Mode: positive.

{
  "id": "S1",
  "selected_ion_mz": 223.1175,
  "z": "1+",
  "ions": [[87.0446, 7, "C4H7O2+ loss of C5H12O4"], [89.0603, 6, "C4H9O2+ loss of C5H10O4"], [91.0549, 1], [93.0703, 1], [95.0497, 1], [103.0395, 4], [103.0757, 4], [107.0860, 2], [109.0650, 1], [117.0549, 100, "C5H9O3+ loss of C4H10O3"], [119.0857, 2], [121.0650, 1], [121.1014, 1], [123.0806, 2], [131.0857, 1], [135.0653, 1], [135.0804, 2], [139.0756, 1], [145.1009, 1], [149.0711, 2], [149.0962, 44], [153.1024, 2], [159.0807, 2], [159.1173, 2], [163.0860, 1], [163.0966, 3], [163.1116, 5], [165.0524, 1], [165.0910, 2], [177.0893, 2], [177.1270, 1], [178.0862, 1], [205.0607, 1], [205.0987, 2], [205.1364, 4], [206.0804, 1]]
}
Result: Ion C9H19O6+, likely [M+H]+ of C9H18O6; structure open. Elutes at 2.8 min.
Possible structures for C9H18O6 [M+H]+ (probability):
  2-[2-(2-hydroxyethoxy)ethoxy]ethyl 2-methoxyacetate, COCC(=O)OCCOCCOCCO 0.10
  none of these 0.90

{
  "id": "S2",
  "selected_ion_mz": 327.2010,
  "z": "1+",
  "ions": [[87.0446, 3], [89.0602, 100, "C4H9O2+"], [107.0707, 1], [133.0860, 59], [177.1122, 10, "C8H17O4+ loss of C6H14O4"], [221.1381, 1], [239.1486, 2], [283.1754, 2], [327.2020, 8, "precursor"]]
}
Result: Composition C14H31O8+; not identified further. Likely class: Organooxygen compounds. Elutes at 2.9 min.

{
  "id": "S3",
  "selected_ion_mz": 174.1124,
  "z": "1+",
  "ions": [[93.0704, 2], [95.0860, 1], [97.0653, 100, "C6H9O+ loss of C2H7NO2"], [111.0808, 17, "C7H11O+ loss of CH5NO2"], [115.0757, 2], [139.0754, 12, "C8H11O2+ loss of H2O + NH3"], [146.0601, 8], [156.1018, 2], [157.0860, 9, "C8H13O3+ loss of NH3"]]
}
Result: Ion C8H16NO3+, likely [M+NH4]+ of C8H12O3; structure open. Elutes at 2.9 min.

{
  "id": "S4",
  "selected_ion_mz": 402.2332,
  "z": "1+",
  "ions": [[75.0447, 7, "C3H7O2+"], [85.0291, 2], [86.0970, 1], [87.0448, 3], [89.0603, 48, "C4H9O2+"], [104.1073, 1], [133.0861, 42], [151.0965, 4], [177.1123, 6, "C8H17O4+"], [195.1230, 4], [215.1068, 1], [231.1017, 1], [239.1489, 100, "C10H23O6+ loss of C6H13NO4"], [247.0963, 1], [275.0912, 1], [275.1272, 1], [285.1113, 1], [293.1030, 1], [303.0862, 2], [303.1226, 2], [321.0966, 3], [321.1324, 2], [331.1176, 2], [339.1063, 2], [349.0905, 3], [349.1280, 3], [367.1010, 4], [367.1389, 3], [384.1542, 1], [385.1117, 1], [385.1484, 1], [402.2305, 2, "precursor"]]
}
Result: Ion C16H36NO10+, likely [M+NH4]+ of C16H32O10; structure open. Likely class: Organooxygen compounds. Elutes at 3.0 min.

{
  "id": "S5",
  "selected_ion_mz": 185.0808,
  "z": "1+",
  "ions": [[79.0549, 4], [81.0705, 3], [83.0498, 4], [83.0862, 5, "C6H11+ loss of C3H2O4"], [84.9603, 6], [85.0653, 2], [86.0970, 4], [91.0547, 2], [93.0704, 10, "C7H9+ loss of C2H4O4"], [95.0497, 2], [95.0860, 9, "C7H11+ loss of C2H2O4"], [97.0653, 28, "C6H9O+ loss of C3H4O3"], [105.0704, 2], [107.0493, 2], [107.0859, 11, "C8H11+ loss of CH2O4"], [109.0652, 7, "C7H9O+ loss of C2H4O3"], [111.0444, 14, "C6H7O2+ loss of C3H6O2"], [111.0807, 8, "C7H11O+ loss of C2H2O3"], [121.0650, 12, "C8H9O+ loss of CH2O2 + H2O"], [121.1014, 15], [123.0807, 16], [125.0241, 2], [125.0599, 100, "C7H9O2+ loss of C2H4O2"], [125.0961, 6], [126.0915, 5], [127.0391, 35, "C6H7O3+ loss of C3H6O"], [127.0754, 3], [139.0755, 12, "C8H11O2+ loss of CH2O2"], [139.1117, 6], [143.0704, 23, "C7H11O3+ loss of C2H2O"], [149.0598, 3], [149.0962, 11], [153.0551, 2], [167.0703, 11, "C9H11O3+ loss of H2O"], [167.1066, 11], [185.0810, 27, "precursor"]]
}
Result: Ion C9H13O4+, likely [M+H]+ of C9H12O4; structure open. Elutes at 3.0 min.

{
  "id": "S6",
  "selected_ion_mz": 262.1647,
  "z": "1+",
  "ions": [[81.0704, 5, "C6H9+ loss of C6H15NO5"], [83.0497, 3], [93.0705, 2], [97.0653, 5, "C6H9O+ loss of C6H15NO4"], [99.0445, 4, "C5H7O2+ loss of C7H17NO3"], [101.0601, 51, "C5H9O2+ loss of C7H15NO3"], [107.0857, 3], [109.0651, 41, "C7H9O+ loss of C5H15NO4"], [111.0444, 6, "C6H7O2+ loss of C6H17NO3"], [111.0808, 2], [113.0600, 6, "C6H9O2+ loss of C6H15NO3"], [121.1014, 12], [123.0806, 24], [127.0754, 3], [129.0547, 4, "C6H9O3+ loss of C6H15NO2"], [135.0804, 6], [139.0753, 2], [139.1118, 3], [141.0911, 4], [145.1012, 3], [149.0961, 8], [151.0755, 3], [163.1116, 7, "C11H15O+ loss of CH9NO4"], [167.0703, 2], [167.1066, 7, "C10H15O2+ loss of C2H9NO3"], [169.0859, 100, "C9H13O3+ loss of C3H11NO2"], [181.0860, 2], [181.1218, 3], [191.1065, 11, "C12H15O2+ loss of H9NO3"], [199.0966, 4, "C10H15O4+ loss of C2H9NO"], [209.0829, 2], [209.1171, 14, "C12H17O3+ loss of 2 H2O + NH3"], [227.0950, 4], [227.1277, 53, "C12H19O4+ loss of H2O + NH3"], [244.1334, 3], [245.1028, 4]]
}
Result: Ion C12H24NO5+, likely [M+NH4]+ of C12H20O5; structure open. Elutes at 3.1 min.

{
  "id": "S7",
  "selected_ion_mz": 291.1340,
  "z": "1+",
  "ions": [[81.0706, 5, "C6H9+"], [83.0499, 4, "C5H7O+"], [93.0705, 5, "C7H9+ loss of C8H10N2O4"], [95.0495, 4, "C6H7O+ loss of C9H12N2O3"], [97.0653, 7, "C6H9O+ loss of C9H10N2O3"], [99.0445, 5, "C5H7O2+ loss of C10H12N2O2"], [101.0602, 49, "C5H9O2+ loss of C10H10N2O2"], [109.0652, 14, "C7H9O+ loss of C8H10N2O3"], [111.0811, 4, "C7H11O+ loss of C8H8N2O3"], [115.0757, 9, "C6H11O2+ loss of C9H8N2O2"], [121.0648, 4, "C8H9O+ loss of C7H10N2O3"], [123.0807, 18], [124.0761, 6, "C7H10NO+ loss of C8H9NO3"], [127.0754, 4, "C7H11O2+ loss of C8H8N2O2"], [129.0550, 4, "C6H9O3+ loss of C9H10N2O"], [135.0807, 5], [147.0802, 5, "C10H11O+ loss of C5H8N2O3"], [150.0551, 5, "C8H8NO2+ loss of C7H11NO2"], [163.1119, 64, "C11H15O+ loss of C4H4N2O3"], [169.0861, 22, "C9H13O3+ loss of C6H6N2O"], [202.1222, 4], [203.0820, 6, "C11H11N2O2+ loss of C4H8O2"], [228.1017, 4, "C14H14NO2+ loss of CH5NO2"], [230.1179, 4, "C14H16NO2+ loss of CH3NO2"], [231.1133, 35, "C13H15N2O2+ loss of C2H4O2"], [233.1169, 9], [238.1166, 4], [245.1298, 20, "C14H17N2O2+ loss of CH2O2"], [246.1125, 10, "C14H16NO3+ loss of CH3NO"], [255.1125, 4, "C15H15N2O2+ loss of 2 H2O"], [259.1079, 20, "C14H15N2O3+ loss of CH4O"], [273.0872, 4], [273.1234, 28, "C15H17N2O3+ loss of H2O"], [273.1595, 11], [274.1075, 10, "C15H16NO4+ loss of NH3"], [291.1331, 100, "precursor"]]
}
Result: Composition C15H19N2O4+; not identified further. Elutes at 3.1 min.

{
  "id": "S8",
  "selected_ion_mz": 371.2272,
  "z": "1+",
  "ions": [[87.0447, 4, "C4H7O2+"], [89.0603, 100, "C4H9O2+"], [107.0707, 1], [131.0705, 1], [133.0860, 57], [177.1122, 11, "C8H17O4+ loss of C8H18O5"], [283.1756, 1], [327.2011, 1], [371.2267, 4, "precursor"]]
}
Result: Composition C16H35O9+; not identified further. Likely class: Organooxygen compounds. Elutes at 3.2 min.

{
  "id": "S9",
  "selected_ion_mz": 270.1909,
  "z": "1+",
  "ions": [[81.0705, 1], [84.0814, 2], [87.0445, 2], [89.0603, 66, "C4H9O2+ loss of C7H19NO4"], [93.0704, 1], [103.0758, 100, "C5H11O2+ (*CCOCCOC)"], [105.0702, 1], [107.0859, 1], [123.0806, 1], [124.0757, 1], [125.0598, 1], [133.0861, 44], [147.1016, 28, "C7H15O3+ (*CCOCCOCCOC)"], [165.1127, 3], [177.1122, 8, "C8H17O4+ loss of C3H11NO2"], [189.0908, 1], [192.1026, 1], [196.1334, 1], [206.1184, 1], [208.1334, 2], [209.1382, 4], [210.1484, 3], [220.0238, 1], [224.0926, 2], [224.1285, 1], [224.1639, 3], [234.1125, 2], [235.0957, 2], [238.0347, 2], [252.0511, 2], [252.0849, 2], [252.1224, 4], [252.1595, 2], [252.1947, 2], [253.1048, 2], [253.1645, 69, "C11H25O6+ loss of NH3"]]
}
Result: [M+NH4]+ of C11H24O6: 2,5,8,11,14-Pentaoxahexadecan-16-ol, COCCOCCOCCOCCOCCO. Likely class: Organooxygen compounds. Elutes at 3.2 min.
Possible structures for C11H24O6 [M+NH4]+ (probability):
  2,5,8,11,14-Pentaoxahexadecan-16-ol, COCCOCCOCCOCCOCCO 0.95
  none of these 0.05

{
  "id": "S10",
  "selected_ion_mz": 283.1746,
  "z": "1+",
  "ions": [[81.0704, 4, "C6H9+"], [89.0603, 100, "C4H9O2+ loss of C8H18O5"], [93.0704, 6, "C7H9+ loss of C5H18O7"], [95.0496, 6, "C6H7O+ loss of C6H20O6"], [97.0653, 4, "C6H9O+ loss of C6H18O6"], [99.0446, 4, "C5H7O2+ loss of C7H20O5"], [105.0705, 5, "C8H9+ loss of C4H18O7"], [107.0858, 6, "C8H11+ loss of C4H16O7"], [109.0652, 6, "C7H9O+ loss of C5H18O6"], [111.0443, 5, "C6H7O2+ loss of C6H20O5"], [119.0855, 5, "C9H11+ loss of C3H16O7"], [121.1015, 5], [123.0807, 7], [133.0861, 45], [135.0804, 6], [139.0757, 5, "C8H11O2+ loss of C4H16O5"], [145.1012, 4, "C11H13+ loss of CH14O7"], [147.0803, 4, "C10H11O+ loss of C2H16O6"], [149.0959, 6], [159.0802, 5], [159.1169, 5], [161.0961, 5], [163.0748, 5], [175.1113, 5], [177.0911, 8], [177.1131, 9, "C8H17O4+ loss of C4H10O3"], [191.1056, 6], [205.0843, 5], [219.1004, 8], [220.0969, 5], [223.1457, 4], [247.0971, 4], [265.1177, 8], [265.1562, 7], [266.1036, 7], [283.1715, 35]]
}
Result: Composition C12H27O7+; not identified further. Possibly formed in the source. Elutes at 3.2 min.

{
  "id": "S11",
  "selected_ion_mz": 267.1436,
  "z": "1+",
  "ions": [[85.0653, 3], [87.0446, 3], [89.0603, 20, "C4H9O2+ loss of C7H14O5"], [97.0653, 2], [103.0396, 2], [103.0757, 2], [107.0859, 2], [109.0652, 2], [113.0601, 7, "C6H9O2+ loss of C5H14O5"], [117.0549, 100, "C5H9O3+ loss of C6H14O4"], [123.0419, 5], [123.0808, 3], [124.0759, 2], [131.0703, 3], [133.0861, 12], [133.1008, 2], [145.0860, 8, "C7H13O3+ loss of C4H10O4"], [147.0802, 2], [161.0806, 3], [161.0952, 4], [179.0703, 3], [179.1044, 14], [189.0905, 3], [191.0680, 3], [203.1047, 4], [204.1021, 3], [209.0785, 29], [221.1118, 4], [222.1126, 4], [231.0981, 2], [231.1478, 2], [232.0974, 2], [249.1087, 3], [249.1226, 5], [249.1556, 4], [250.1068, 4]]
}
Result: Ion C11H23O7+, likely [M+H]+ of C11H22O7; structure open. Elutes at 3.3 min.

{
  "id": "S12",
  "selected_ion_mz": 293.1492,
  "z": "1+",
  "ions": [[93.0704, 3, "C7H9+"], [95.0860, 3, "C7H11+ loss of C8H10N2O4"], [97.0652, 6, "C6H9O+ loss of C9H12N2O3"], [99.0445, 3, "C5H7O2+ loss of C10H14N2O2"], [111.0808, 6, "C7H11O+ loss of C8H10N2O3"], [113.0600, 3, "C6H9O2+ loss of C9H12N2O2"], [123.0806, 9], [124.0759, 6, "C7H10NO+ loss of C8H11NO3"], [136.0757, 5, "C8H10NO+ loss of C7H11NO3"], [138.0912, 5, "C8H12NO+ loss of C7H9NO3"], [139.0753, 8, "C8H11O2+ loss of C7H10N2O2"], [149.0961, 5], [152.0707, 3, "C8H10NO2+ loss of C7H11NO2"], [162.0915, 3, "C10H12NO+ loss of C5H9NO3"], [171.1026, 3, "C9H15O3+ loss of C6H6N2O"], [202.1238, 4, "C13H16NO+ loss of C2H5NO3"], [205.0970, 5, "C11H13N2O2+ loss of C4H8O2"], [229.1355, 8], [230.1174, 5, "C14H16NO2+ loss of CH5NO2"], [230.1422, 3], [231.1499, 4, "C14H19N2O+ loss of CH2O3"], [232.1334, 3, "C14H18NO2+ loss of CH3NO2"], [233.1296, 10, "C13H17N2O2+ loss of C2H4O2"], [234.1119, 4], [243.1131, 4, "C14H15N2O2+ loss of CH6O2"], [247.1459, 7], [248.1276, 7], [249.1603, 3, "C14H21N2O2+ loss of CO2"], [257.1295, 7, "C15H17N2O2+ loss of 2 H2O"], [258.1122, 5], [261.1235, 7, "C14H17N2O3+ loss of CH4O"], [264.1236, 3, "C14H18NO4+ loss of CH3N"], [275.1027, 10], [275.1390, 51, "C15H19N2O3+ loss of H2O"], [276.1230, 9, "C15H18NO4+ loss of NH3"], [293.1497, 100, "precursor"]]
}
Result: Ion C15H21N2O4+, likely [M+H]+ of C15H20N2O4; structure open. Elutes at 3.3 min.
Possible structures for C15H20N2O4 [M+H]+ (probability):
  Epiderstatin, CC1CC(C)C(O)=NC1=CC(=O)CC1CC(=O)N=C(O)C1 0.14
  none of these 0.86

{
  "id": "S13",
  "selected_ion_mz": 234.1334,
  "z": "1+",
  "ions": [[83.0861, 2], [93.0704, 5, "C7H9+ loss of C3H11NO5"], [95.0860, 9, "C7H11+ loss of C3H9NO5"], [97.0652, 100, "C6H9O+ loss of C4H11NO4"], [97.1014, 2], [103.0393, 3], [111.0444, 1], [111.0807, 32, "C7H11O+ loss of C3H9NO4"], [115.0756, 2], [121.0649, 2], [121.1013, 1], [123.0806, 1], [125.0962, 2], [139.0753, 28, "C8H11O2+ loss of C2H9NO3"], [141.0909, 1], [153.0910, 3], [157.0859, 43, "C8H13O3+ loss of C2H7NO2"], [171.1015, 3], [181.0860, 2], [181.1221, 2], [199.0965, 5, "C10H15O4+ loss of H2O + NH3"], [216.1013, 1]]
}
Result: Ion C10H20NO5+, likely [M+NH4]+ of C10H16O5; structure open. Likely class: Lactones. Elutes at 3.3 min.

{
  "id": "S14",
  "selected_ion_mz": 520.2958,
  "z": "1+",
  "ions": [[86.0969, 1], [87.0446, 5, "C4H7O2+"], [89.0603, 100, "C4H9O2+"], [107.0707, 1], [131.0705, 1], [133.0861, 75], [177.1123, 22, "C8H17O4+"], [195.1228, 1], [221.1382, 3], [239.1480, 2], [283.1749, 4], [327.2016, 9, "C14H31O8+ loss of C7H15NO5"], [371.2276, 48, "C16H35O9+ loss of C5H11NO4"], [438.2404, 3], [440.2426, 1], [503.3038, 1]]
}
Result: Ion C21H46NO13+, likely [M+NH4]+ of C21H42O13; structure open. Likely class: Organooxygen compounds. Elutes at 3.4 min.
Possible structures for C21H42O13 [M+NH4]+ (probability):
  OCCOCCOCCOCCOCCOCCOCCOCCOC1OCC(O)C(O)C1O (in silico) 0.10
  OCCOCCOCCOCCOCCOCCOCCOCCOC1OC(CO)C(O)C1O (in silico) 0.05
  none of these 0.85

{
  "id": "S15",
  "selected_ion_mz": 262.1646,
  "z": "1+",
  "ions": [[81.0704, 4], [95.0861, 1], [97.0653, 2], [99.0444, 1], [101.0601, 32, "C5H9O2+ loss of C7H15NO3"], [107.0859, 1], [109.0651, 36, "C7H9O+ loss of C5H15NO4"], [111.0444, 5, "C6H7O2+ loss of C6H17NO3"], [111.0807, 1], [113.0599, 2], [121.1014, 8], [123.0806, 16], [127.0755, 2], [135.0805, 3], [139.0754, 1], [139.1118, 3], [141.0910, 4], [145.1013, 1], [149.0961, 4], [151.0756, 2], [153.0907, 1], [163.1117, 3], [167.0702, 2], [167.1066, 5, "C10H15O2+ loss of C2H9NO3"], [169.0859, 100, "C9H13O3+ loss of C3H11NO2"], [173.0960, 1], [181.1222, 2], [185.0810, 1], [191.1066, 4, "C12H15O2+ loss of H9NO3"], [209.1173, 6, "C12H17O3+ loss of 2 H2O + NH3"], [227.0950, 3], [227.1277, 30, "C12H19O4+ loss of H2O + NH3"], [245.1387, 1]]
}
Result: Ion C12H24NO5+, likely [M+NH4]+ of C12H20O5; structure open. Elutes at 3.4 min.

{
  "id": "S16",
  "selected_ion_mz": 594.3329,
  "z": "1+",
  "ions": [[87.0446, 5, "C4H7O2+"], [89.0603, 100, "C4H9O2+"], [107.0706, 1], [131.0704, 2], [133.0861, 74], [175.0970, 1], [177.1122, 19, "C8H17O4+"], [195.1228, 1], [221.1384, 4], [239.1487, 2], [283.1753, 3], [309.1908, 1], [327.2015, 3], [371.2277, 3], [415.2537, 42, "C18H39O10+ loss of C6H13NO5"]]
}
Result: Ion C24H52NO15+, likely [M+NH4]+ of C24H48O15; structure open. Likely class: Organooxygen compounds. Elutes at 3.5 min.
Possible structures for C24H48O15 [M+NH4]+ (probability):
  OCCOCCOCCOCCOCCOCCOCCOCCOCCOC1OC(CO)C(O)C(O)C1O (in silico) 0.21
  none of these 0.79

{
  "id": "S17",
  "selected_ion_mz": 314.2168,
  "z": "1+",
  "ions": [[85.0652, 2], [86.0969, 3], [87.0447, 3], [89.0603, 73, "C4H9O2+"], [98.0606, 3], [103.0758, 100, "C5H11O2+"], [123.0806, 2], [133.0861, 48], [147.1016, 28, "C7H15O3+ loss of C6H17NO4"], [161.0959, 3], [177.1123, 11], [187.1116, 2], [189.0910, 2], [191.1069, 3], [205.0861, 2], [209.1381, 3], [215.1067, 2], [233.0805, 3], [233.1166, 4], [236.0926, 2], [250.1082, 3], [251.0904, 4], [251.1277, 2], [253.1644, 4], [261.1126, 7], [268.1189, 3], [278.1055, 3], [278.1397, 2], [279.0874, 4], [279.1230, 10], [296.1138, 6], [296.1516, 3], [296.1868, 2], [297.0971, 4], [297.1343, 8], [297.1906, 47]]
}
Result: Ion C13H32NO7+, likely [M+NH4]+ of C13H28O7; structure open. Elutes at 3.5 min.
Possible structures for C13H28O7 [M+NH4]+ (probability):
  hexaethylene glycol monomethyl ether, COCCOCCOCCOCCOCCOCCO 0.46
  none of these 0.54

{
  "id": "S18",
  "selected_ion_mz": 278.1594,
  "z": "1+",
  "ions": [[75.0447, 8, "C3H7O2+"], [79.0547, 2], [93.0703, 2], [95.0860, 42, "C7H11+ loss of C5H13NO6"], [97.0653, 100, "C6H9O+ loss of C6H15NO5"], [99.0445, 2], [100.0761, 2], [101.0602, 11, "C5H9O2+ loss of C7H15NO4"], [105.0702, 3], [109.0651, 8, "C7H9O+ loss of C5H15NO5"], [109.1015, 35, "C8H13+ loss of C4H11NO6"], [111.0444, 5, "C6H7O2+ loss of C6H17NO4"], [113.0601, 3], [115.0756, 40, "C6H11O2+ loss of C6H13NO4"], [117.0549, 70, "C5H9O3+ loss of C7H15NO3"], [119.0857, 7, "C9H11+ loss of C3H13NO6"], [121.1014, 3], [123.0807, 16], [125.0599, 7, "C7H9O2+ loss of C5H15NO4"], [127.0755, 4, "C7H11O2+ loss of C5H13NO4"], [137.0961, 38], [143.0702, 4], [147.0804, 26, "C10H11O+ loss of C2H13NO5"], [155.1066, 64, "C9H15O2+ loss of C3H9NO4"], [165.0910, 58, "C10H13O2+ loss of C2H11NO4"], [169.0859, 4, "C9H13O3+ loss of C3H11NO3"], [183.1016, 49, "C10H15O3+ loss of C2H9NO3"], [197.1173, 14, "C11H17O3+ loss of CH7NO3"], [201.1120, 13, "C10H17O4+ loss of C2H7NO2"], [215.1277, 2], [225.1121, 8, "C12H17O4+ loss of 2 H2O + NH3"], [243.1226, 28, "C12H19O5+ loss of H2O + NH3"], [246.1329, 3], [260.1266, 4], [260.1650, 2], [261.1334, 6, "C12H21O6+ loss of NH3"]]
}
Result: Composition C12H24NO6+; not identified further. Elutes at 3.6 min.

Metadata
Source given for the study: environmental samples
Instrument: Q Exactive
Material: seawater dissolved organic matter
Extract: PPL solid-phase extraction
Study: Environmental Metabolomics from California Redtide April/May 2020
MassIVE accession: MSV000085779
